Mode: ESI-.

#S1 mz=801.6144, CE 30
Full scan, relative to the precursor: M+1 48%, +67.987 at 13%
[[78.9589:42][O3P-] [168.0431:216][C4H11NO4P-] [301.1661:96] [741.5922:1000][C42H82N2O6P-]]
Call: C44H86N2O8P-; most likely C43H85N2O6P as [M+HCOO]-. No structure assigned. Observed at 12.7 min.

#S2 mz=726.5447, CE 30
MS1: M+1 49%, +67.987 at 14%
[[279.2331:1000][C18H31O2-] [281.2494:20] [446.3051:37] [464.3150:94][C23H47NO6P-] [680.6208:38] [726.5432:23][precursor]]
Call: C41H77NO7P-; most likely C41H78NO7P as [M-H]-. No structure assigned. Observed at 12.7 min.

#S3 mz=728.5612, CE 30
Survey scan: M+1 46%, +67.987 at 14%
[[253.2176:34] [279.2330:427][C18H31O2-] [280.2361:43] [281.2488:1000][C18H33O2-] [446.3040:42][C23H45NO5P-] [464.3152:81][C23H47NO6P-] [466.3306:38] [728.5588:40][precursor]]
Call: C41H79NO7P-; most likely C41H80NO7P as [M-H]-. No structure assigned. Observed at 12.8 min.

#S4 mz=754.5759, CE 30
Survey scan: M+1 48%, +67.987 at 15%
[[279.2331:1000][C18H31O2-] [474.3357:39] [492.3462:93][C25H51NO6P-] [754.5762:27][precursor]]
Call: Lipid PE O-38:3 (C43H82NO7P, [M-H]-); chains and positions are not fixed. Observed at 12.7 min.

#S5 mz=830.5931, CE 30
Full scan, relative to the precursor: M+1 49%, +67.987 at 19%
[[168.0430:28] [279.2331:1000][C18H31O2-] [281.2487:229][C18H33O2-] [283.2644:354][C18H35O2-] [508.3408:50][C25H51NO7P-] [770.5696:85][C43H81NO8P-]]
Call: Lipid: PC 36:2 (C44H84NO8P, [M+HCOO]-). Observed at 12.8 min.

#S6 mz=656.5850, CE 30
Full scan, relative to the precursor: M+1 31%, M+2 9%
[[272.2599:52][C16H34NO2-] [309.3162:28] [380.3543:34] [592.5672:32] [610.5782:1000][C38H76NO4-]]
Call: Composition C39H78NO6-; not identified further. Observed at 12.7 min.

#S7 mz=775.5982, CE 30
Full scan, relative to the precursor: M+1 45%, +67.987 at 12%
[[78.9589:39] [168.0431:180][C4H11NO4P-] [715.5767:1000][C40H80N2O6P-]]
Call: Lipid SM 36:1;O2 (C41H83N2O6P, [M+HCOO]-); chains and positions are not fixed. Observed at 12.7 min.

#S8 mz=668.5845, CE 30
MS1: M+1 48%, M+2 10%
[[240.2324:21] [323.3314:35] [337.3470:24] [369.3371:33] [383.3529:25] [394.3697:40][C25H48NO2-] [408.3851:58][C26H50NO2-] [574.5569:81][C38H72NO2-] [604.5687:45][C39H74NO3-] [622.5782:1000][C39H76NO4-]]
Call: Composition C40H78NO6-; not identified further. Observed at 12.8 min.

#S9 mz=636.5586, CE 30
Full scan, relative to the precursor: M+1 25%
[[82.8744:50] [205.1597:117][C14H21O-] [223.1704:68][C14H23O2-] [233.1912:183][C16H25O-] [338.3428:390][C22H44NO-] [339.0076:59] [364.3593:93][C24H46NO-] [366.3745:344][C24H48NO-] [392.3906:141][C26H50NO-] [408.3860:75][C26H50NO2-] [525.8918:62] [560.5419:1000][C37H70NO2-] [590.5525:374][C38H72NO3-]]
Call: Composition C39H74NO5-; not identified further. Class: Fatty Acyls. Observed at 12.6 min.

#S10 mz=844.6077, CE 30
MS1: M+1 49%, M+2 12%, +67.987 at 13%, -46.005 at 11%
[[112.9855:77] [279.2330:1000][C18H31O2-] [281.2487:41][C18H33O2-] [297.2798:323][C19H37O2-] [522.3553:47][C26H53NO7P-] [784.5891:86][C44H83NO8P-]]
Call: Level 3: PC 18:2_19:0 | C45H86NO8P | [M+HCOO]-. Observed at 12.6 min.

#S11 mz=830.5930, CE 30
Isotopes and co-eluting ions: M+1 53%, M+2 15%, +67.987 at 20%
[[168.0431:22] [279.2331:1000][C18H31O2-] [281.2487:224][C18H33O2-] [283.2643:341][C18H35O2-] [508.3415:48][C25H51NO7P-] [770.5706:95][C43H81NO8P-]]
Call: Lipid: PC 36:2 (C44H84NO8P, [M+HCOO]-). Observed at 12.6 min.

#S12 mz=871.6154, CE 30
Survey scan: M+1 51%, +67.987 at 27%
[[91.1287:33] [95.9402:35] [103.1210:43] [112.9855:1000][C2H2NaO4-] [157.1474:39] [220.2445:33] [245.9982:36] [291.3639:41] [733.2906:41] [743.6063:279] [794.8790:39] [867.6767:42]]
Call: Composition C45H89N2NaO10P-; not identified further. Another ion of the same compound would help confirm this. Observed at 12.7 min.

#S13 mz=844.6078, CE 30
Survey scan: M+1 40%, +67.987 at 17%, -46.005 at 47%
[[112.9853:65] [170.0848:22] [279.2330:1000][C18H31O2-] [281.2493:28] [297.2800:331][C19H37O2-] [425.9721:20] [522.3567:40][C26H53NO7P-] [784.5888:69][C44H83NO8P-]]
Call: Fragments are those of a phosphatidylcholine. Mass fits PC 18:2_19:0, C45H86NO8P, as [M+HCOO]-. Observed at 12.7 min.

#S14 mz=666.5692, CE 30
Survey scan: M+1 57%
[[219.1749:54][C15H23O-] [227.1231:55] [362.8610:52] [368.3535:212][C23H46NO2-] [369.3381:57][C23H45O3-] [382.3685:69][C24H48NO2-] [394.3688:70][C25H48NO2-] [406.7255:51] [449.5089:58][C32H65-] [590.5540:273][C38H72NO3-] [620.5627:1000][C39H74NO4-] [661.4708:47]]
Call: Composition C40H76NO6-; not identified further. Class: Fatty Acyls. Observed at 12.8 min.

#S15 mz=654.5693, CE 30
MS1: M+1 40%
[[309.3165:31] [354.3385:21] [355.3213:20] [380.3534:42][C24H46NO2-] [396.3485:38] [408.3849:31] [560.5436:72][C37H70NO2-] [578.5492:26] [590.5523:44][C38H72NO3-] [608.5628:1000][C38H74NO4-]]
Call: Composition C39H76NO6-; not identified further. Observed at 12.7 min.

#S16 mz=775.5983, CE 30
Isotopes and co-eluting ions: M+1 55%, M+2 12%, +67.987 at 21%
[[78.9589:35] [168.0430:167][C4H11NO4P-] [715.5762:1000][C40H80N2O6P-]]
Call: Lipid SM 36:1;O2 (C41H83N2O6P, [M+HCOO]-); chains and positions are not fixed. Observed at 12.6 min.

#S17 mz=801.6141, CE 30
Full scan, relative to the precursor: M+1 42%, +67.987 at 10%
[[78.9589:48][O3P-] [168.0431:214][C4H11NO4P-] [741.5923:1000][C42H82N2O6P-]]
Call: C44H86N2O8P-; most likely C43H85N2O6P as [M+HCOO]-. No structure assigned. Class: Sphingolipids. Observed at 12.6 min.

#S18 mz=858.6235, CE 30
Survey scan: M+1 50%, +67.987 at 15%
[[112.9853:31] [168.0430:25] [279.2330:55][C18H31O2-] [281.2488:1000][C18H33O2-] [309.2799:409][C20H37O2-] [311.2961:20] [534.3584:39] [798.6038:100][C45H85NO8P-]]
Call: PC 18:1_20:1, C46H88NO8P, [M+HCOO]-; phosphatidylcholine by its class-specific fragments. Observed at 12.7 min.

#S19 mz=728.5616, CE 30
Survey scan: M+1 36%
[[253.2176:37] [279.2332:397][C18H31O2-] [280.2365:35] [281.2488:1000][C18H33O2-] [446.3042:37] [464.3150:94][C23H47NO6P-] [466.3304:31] [728.5610:45][precursor]]
Call: C41H79NO7P-; most likely C41H80NO7P as [M-H]-. No structure assigned. Class: Glycerophospholipids. Observed at 12.6 min.

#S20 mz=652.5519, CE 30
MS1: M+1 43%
[[91.0237:36] [102.0768:34] [113.9813:34] [150.9366:37] [172.0708:33] [201.0569:38] [233.1909:89][C16H25O-] [244.8139:40] [309.3160:57][C21H41O-] [317.8219:37] [333.2566:44] [354.3376:262][C22H44NO2-] [380.3541:101][C24H46NO2-] [382.3683:64][C24H48NO2-] [576.5350:286][C37H70NO3-] [581.6045:41] [606.5471:1000][C38H72NO4-]]
Call: Composition C39H74NO6-; not identified further. Observed at 12.6 min.

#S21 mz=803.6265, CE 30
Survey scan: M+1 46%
[[78.9589:32] [168.0430:209][C4H11NO4P-] [279.2329:27] [280.2366:21] [743.6066:1000][C42H84N2O6P-]]
Call: Fragments are those of a sphingomyelin. Mass fits SM 38:1;O2, C43H87N2O6P, as [M+HCOO]-. Observed at 12.6 min.

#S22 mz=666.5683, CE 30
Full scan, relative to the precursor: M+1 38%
[[199.0086:21] [219.1753:42][C15H23O-] [224.2021:38] [233.1907:67][C16H25O-] [237.1859:20] [238.2183:32] [251.2008:26] [323.3320:75][C22H43O-] [337.3474:48][C23H45O-] [351.3257:24] [368.3530:164][C23H46NO2-] [369.3368:61][C23H45O3-] [382.3698:104][C24H48NO2-] [383.3530:30] [394.3680:56][C25H48NO2-] [408.3847:39] [410.3656:31] [412.3784:20] [424.3784:24] [590.5527:210][C38H72NO3-] [602.5505:29] [620.5625:1000][C39H74NO4-]]
Call: Composition C40H76NO6-; not identified further. Class: Fatty Acyls. Observed at 12.6 min.

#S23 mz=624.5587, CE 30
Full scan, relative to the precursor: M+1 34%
[[207.7699:81] [235.2483:96] [260.9594:88] [290.1566:93] [335.3344:106] [364.3610:116][C24H46NO-] [378.3754:210][C25H48NO-] [548.5441:119][C36H70NO2-] [578.5522:1000][C37H72NO3-]]
Call: Composition C38H74NO5-; not identified further. Class: Sphingolipids. Observed at 12.7 min.

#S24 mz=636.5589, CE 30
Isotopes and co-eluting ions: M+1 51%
[[78.9529:116] [97.0782:106] [102.0925:112][C5H12NO-] [122.0080:108] [176.9623:122] [205.1604:124][C14H21O-] [233.1904:193][C16H25O-] [338.3432:417][C22H44NO-] [359.9631:119] [364.3584:230][C24H46NO-] [366.3744:223][C24H48NO-] [407.1093:119] [500.9512:137] [539.4487:126] [560.5418:1000][C37H70NO2-] [590.5542:361][C38H72NO3-]]
Call: Composition C39H74NO5-; not identified further. Observed at 12.7 min.

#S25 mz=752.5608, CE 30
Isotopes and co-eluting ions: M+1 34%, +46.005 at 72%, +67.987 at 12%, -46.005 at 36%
[[100.9334:245] [102.0331:35] [158.9754:102] [190.1076:37] [277.2174:1000][C18H29O2-] [279.2332:441][C18H31O2-] [324.1938:38] [385.3248:40] [397.7376:40] [406.7226:61] [406.7515:50] [490.3300:41][C25H49NO6P-] [492.3466:106][C25H51NO6P-] [503.2010:40] [752.5610:45][precursor]]
Call: Composition C43H79NO7P-; not identified further. Class: Glycerophospholipids. Observed at 12.7 min.

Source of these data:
Organism or sample type: Helicoverpa armigera
Acquired on: Thermo Fusion Tribrid Orbitrap
Study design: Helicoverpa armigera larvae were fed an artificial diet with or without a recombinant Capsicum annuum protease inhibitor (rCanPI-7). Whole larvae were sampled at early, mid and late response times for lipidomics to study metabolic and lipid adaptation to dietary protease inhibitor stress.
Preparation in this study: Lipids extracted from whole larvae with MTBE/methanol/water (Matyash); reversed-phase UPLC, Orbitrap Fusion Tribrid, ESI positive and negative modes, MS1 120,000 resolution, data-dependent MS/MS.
Material: whole larvae
Method: negative mode
Medium: artificial diet
Treatment: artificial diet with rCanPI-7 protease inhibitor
Time: late response (48 h)
Study: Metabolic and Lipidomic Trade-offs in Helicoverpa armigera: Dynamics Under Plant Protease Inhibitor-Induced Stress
